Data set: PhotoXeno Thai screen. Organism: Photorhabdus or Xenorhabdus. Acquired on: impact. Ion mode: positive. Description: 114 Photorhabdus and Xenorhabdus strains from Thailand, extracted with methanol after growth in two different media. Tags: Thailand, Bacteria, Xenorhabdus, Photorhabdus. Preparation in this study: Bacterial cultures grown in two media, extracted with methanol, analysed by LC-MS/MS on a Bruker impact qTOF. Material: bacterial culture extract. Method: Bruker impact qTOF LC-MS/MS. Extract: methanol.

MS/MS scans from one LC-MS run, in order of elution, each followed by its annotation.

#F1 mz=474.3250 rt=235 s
101.0697;71 [C4H9N2O+]
129.1014;229 [C6H13N2O+]
130.0855;177 [C6H12NO2+]
142.1219;52 [C8H16NO+]
143.1178;31
147.1120;525 [C6H15N2O2+]
148.1154;41
187.1439;1000 [C9H19N2O2+]
188.1471;98
215.1388;501 [C10H19N2O3+]
216.1422;50
242.1859;76 [C12H24N3O2+]
260.1966;719
261.1998;86
328.2224;55
474.3278;799 [C22H44N5O6+ precursor]
Call: Likely formula C22H43N5O6 ([M+H]+, ion C22H44N5O6+). Likely class: Polypeptides. Confidence 0.97.

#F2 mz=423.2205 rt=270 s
110.0704;35
116.0695;458 [C5H10NO2+]
117.0730;34
120.0789;38
128.1059;105 [C7H14NO+]
155.0808;62 [C7H11N2O2+]
167.1180;38
169.1336;52 [C9H17N2O+]
183.1121;125 [C9H15N2O2+]
183.1492;73 [C10H19N2O+]
185.1269;37
195.1129;44 [C10H15N2O2+]
197.1274;35
211.1442;165 [C11H19N2O2+]
213.1231;1000 [C10H17N2O3+]
214.1264;115
215.1384;143 [C10H19N2O3+]
272.1599;36
Call: Likely formula C20H30N4O6 ([M+H]+, ion C20H31N4O6+). Confidence 0.91.

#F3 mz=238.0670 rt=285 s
107.0120;40
109.0272;105 [C6H5O2+ loss of C5H7NO3]
136.0389;37
137.0227;1000 [C7H5O3+ loss of C4H7NO2]
138.0260;78
164.0707;43 [C9H10NO2+ loss of C2H2O3]
192.0657;111 [C10H10NO3+ loss of CH2O2]
Call: Likely formula C11H11NO5 ([M+H]+, ion C11H12NO5+). Likely class: Carboxylic acids and derivatives. Confidence 0.98.
Structure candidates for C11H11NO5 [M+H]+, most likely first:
19% CC1OC(c2cccc(O)c2O)=NC1C(=O)O
81% other

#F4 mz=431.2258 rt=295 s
99.0908;128 [C5H11N2+]
110.0705;115 [C5H8N3+]
116.0700;742 [C5H10NO2+]
120.0794;727
141.1017;802 [C7H13N2O+]
159.0927;121
169.0972;1000 [C8H13N2O2+]
170.0592;119 [C11H8NO+]
170.0999;178
192.1023;121 [C11H14NO2+]
213.1227;217 [C10H17N2O3+]
217.1333;234 [C13H17N2O+]
241.0426;190
245.1278;238 [C14H17N2O2+ loss of C8H14N2O3]
263.1384;124
316.1659;206 [C17H22N3O3+ loss of C5H9NO2]
409.2915;129
427.3000;139
Call: Likely formula C22H30N4O5 ([M+H]+, ion C22H31N4O5+). Likely class: Polypeptides. Confidence 0.98.

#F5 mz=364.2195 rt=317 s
98.0959;67 [C6H12N+]
102.0533;69 [C4H8NO2+]
110.0698;69 [C5H8N3+]
112.1117;63 [C7H14N+]
116.0701;353 [C5H10NO2+]
120.0800;627
121.0821;83
127.0872;106 [C6H11N2O+]
130.0649;260 [C9H8N+]
140.0712;215 [C7H10NO2+]
166.0879;285
167.0878;61
171.1497;1000 [C9H19N2O+ loss of C10H11NO3]
172.1517;120
197.0911;89 [C9H13N2O3+ loss of C10H17NO]
199.1449;223
249.1230;117
265.1558;213
Call: Likely formula C19H29N3O4 ([M+H]+, ion C19H30N3O4+). Confidence 0.90.
Structure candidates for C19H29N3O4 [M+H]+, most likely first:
38% Val-Val-Phe, CC(C)C(N)C(=O)NC(C(=O)NC(Cc1ccccc1)C(=O)O)C(C)C
62% other

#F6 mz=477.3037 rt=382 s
120.0799;1000
121.0829;87
132.1011;57 [C6H14NO2+]
171.1492;428 [C9H19N2O+]
172.1527;38
199.1441;298 [C10H19N2O2+]
200.1469;33
219.1494;42 [C13H19N2O+]
233.1645;64 [C14H21N2O+]
247.1444;38
279.1701;730 [C15H23N2O3+ loss of C10H18N2O2]
280.1733;112
346.2127;32
Call: Likely formula C25H40N4O5 ([M+H]+, ion C25H41N4O5+). Likely class: Polypeptides. Confidence 0.98.

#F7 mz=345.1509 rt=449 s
105.0529;63 [C4H9O3+]
120.0808;84
129.1000;102
132.0808;61
134.9542;102
144.0422;85
147.1117;57
154.1572;58
155.0695;1000 [C8H11O3+ loss of C8H14O5]
173.0806;248 [C8H13O4+ loss of C8H12O4]
184.0961;96
188.1445;123
191.0887;66 [C8H15O5+ loss of C8H10O3]
213.1395;76
234.1479;169
235.1532;67
296.1197;59
300.1201;63
Call: The ion is C16H25O8+. Another ion of the same compound would help confirm this. Confidence 0.95.

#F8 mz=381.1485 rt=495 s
100.1104;21
129.1024;12
149.9852;8
195.0627;127
196.0656;9
199.1593;8
199.1785;8
209.0781;104
210.0846;15
235.1785;9
269.0629;8
281.0998;87
282.1012;31
283.7162;10
295.1150;216
296.1192;37
303.1025;10 [C11H20NaO8+ loss of C6H6]
381.1514;1000 [C17H26NaO8+ precursor]
Call: Likely formula C17H26O8 ([M+Na]+, ion C17H26NaO8+). Confidence 0.95.
Structure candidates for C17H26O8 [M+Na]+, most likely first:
15% CC1CCC(=O)OC(C)CC(=O)OC(C)CC(=O)OC(C)CC(=O)O1 (in silico)
5% CCC1CC(=O)OC(C)CC(=O)OC(C)CC(=O)OC(C)CC(=O)O1 (in silico)
80% other

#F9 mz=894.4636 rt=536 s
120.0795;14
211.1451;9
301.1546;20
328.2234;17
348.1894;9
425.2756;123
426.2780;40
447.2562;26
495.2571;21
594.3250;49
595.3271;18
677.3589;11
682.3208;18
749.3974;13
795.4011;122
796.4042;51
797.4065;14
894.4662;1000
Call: Likely formula C47H65N7O9 ([M+Na]+, ion C47H65N7NaO9+). Likely class: Peptidomimetics. Another ion of the same compound would help confirm this. Confidence 0.90.

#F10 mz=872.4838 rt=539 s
120.0798;125
211.1441;41 [C11H19N2O2+]
301.1546;207
302.1579;40
328.2229;99
425.2756;1000
426.2788;234
427.2818;30
448.2232;44
Call: The ion is C47H66N7O9+. Likely class: Peptidomimetics. Confidence 0.98.

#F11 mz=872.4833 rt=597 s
120.0798;132
172.1125;68 [C12H14N+]
211.1443;66 [C11H19N2O2+]
218.1180;49 [C13H16NO2+]
245.1279;50 [C14H17N2O2+]
301.1546;188
308.1975;145
328.2230;119
407.2652;166
420.2289;69
425.2756;1000
426.2791;234
448.2219;67
572.3457;50
637.3694;133
655.3790;80
844.4915;65 [C46H66N7O8+ loss of CO]
872.4859;164 [C47H66N7O9+ precursor]
Call: Likely formula C47H65N7O9 ([M+H]+, ion C47H66N7O9+). Likely class: Peptidomimetics. Confidence 0.98.
Structure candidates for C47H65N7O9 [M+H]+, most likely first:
6% CCC(C)C1NC(=O)C2CCCN2C(=O)C2CCCN2C(=O)C(Cc2ccccc2)NC(=O)C(NC(=O)C(NC(=O)Cc2ccccc2)C(C)C)C(C)OC(=O)C(C(C)C)NC1=O (in silico)
5% CC(C)CC1NC(=O)C2CCCN2C(=O)C2CCCN2C(=O)C(Cc2ccccc2)NC(=O)C(NC(=O)C(NC(=O)Cc2ccccc2)C(C)C)C(C)OC(=O)C(C(C)C)NC1=O (in silico)
89% other

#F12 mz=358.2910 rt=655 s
95.0843;127 [C7H11+]
97.0631;57 [C6H9O+]
97.1002;173 [C7H13+]
107.0851;40 [C8H11+]
111.1157;53 [C8H15+]
121.0996;86 [C9H13+]
123.1167;36
129.0186;42 [C5H5O4+]
130.0865;114 [C6H12NO2+]
132.1013;1000 [C6H14NO2+]
133.1042;79
135.1169;73 [C10H15+]
153.1269;33
191.1779;52 [C14H23+ loss of C6H17NO4]
340.2873;36
356.2576;36
Call: The ion is C20H40NO4+. Likely class: Carboxylic acids and derivatives. Confidence 1.00.

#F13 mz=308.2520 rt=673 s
95.0840;487
97.0992;97 [C7H13+]
109.0999;209
121.0597;36
123.1192;53
136.9733;92
142.1261;41
142.9713;52
159.1358;48 [C9H19O2+ loss of C8H16NNa]
202.0395;36
210.0686;39
238.2532;1000 [C16H32N+ loss of CH3NaO2]
239.2555;53
239.2803;43
256.2630;43 [C16H34NO+ loss of CHNaO]
293.2613;44
294.2775;181
308.2553;673 [C17H35NNaO2+ precursor]
Call: Likely formula C17H35NO2 ([M+Na]+, ion C17H35NNaO2+). Another ion of the same compound would help confirm this. Confidence 0.91.

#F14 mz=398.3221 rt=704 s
95.0839;208 [C7H11+]
97.0621;37
109.0997;160 [C8H13+]
130.0855;46 [C6H12NO2+]
132.1014;1000 [C6H14NO2+]
133.1039;57
175.1471;32
231.2117;35
249.2197;43 [C17H29O+ loss of C6H15NO3]
322.2711;41 [C20H36NO2+ loss of C3H8O2]
380.3138;56 [C23H42NO3+ loss of H2O]
Call: The ion is C23H44NO4+. Likely class: Carboxylic acids and derivatives. Confidence 0.94.
